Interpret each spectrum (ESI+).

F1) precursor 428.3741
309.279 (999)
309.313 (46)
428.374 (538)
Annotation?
The ion is C25H50NO4+.
Peak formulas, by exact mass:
- 309.279 C20H37O2+
- 428.374 C25H50NO4+ (precursor)

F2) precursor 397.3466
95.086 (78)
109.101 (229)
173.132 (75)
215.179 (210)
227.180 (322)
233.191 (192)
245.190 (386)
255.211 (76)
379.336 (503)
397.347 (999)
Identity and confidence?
The ion is C28H45O+. Class: Steroids and steroid derivatives.
Peak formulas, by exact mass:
- 95.086 C7H11+
- 109.101 C8H13+
- 173.132 C13H17+
- 215.179 C16H23+
- 227.180 C17H23+
- 233.191 C16H25O+
- 245.190 C17H25O+
- 255.211 C19H27+
- 379.336 C28H43+
- 397.347 C28H45O+ (precursor)

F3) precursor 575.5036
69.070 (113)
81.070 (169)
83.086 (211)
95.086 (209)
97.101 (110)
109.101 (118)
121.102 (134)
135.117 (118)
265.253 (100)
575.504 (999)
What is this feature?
The ion is C37H67O4+.
Peak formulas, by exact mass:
- 69.070 C5H9+
- 81.070 C6H9+
- 83.086 C6H11+
- 95.086 C7H11+
- 97.101 C7H13+
- 109.101 C8H13+
- 121.102 C9H13+
- 135.117 C10H15+
- 265.253 C18H33O+
- 575.504 C37H67O4+ (precursor)

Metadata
Species: Homo sapiens
Instrument: Thermo Q Exactive Orbitrap
Preparation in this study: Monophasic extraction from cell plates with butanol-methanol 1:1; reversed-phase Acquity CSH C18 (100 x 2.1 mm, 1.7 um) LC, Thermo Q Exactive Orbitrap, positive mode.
This injection: extract: butanol-methanol 1:1; genotype: wild type control; material: prostate cancer cells; strain: 22Rv1; condition: 22rv1_CTL
Study: THEM6-mediated lipid remodelling sustains stress resistance in cancer (Part 2)
Repository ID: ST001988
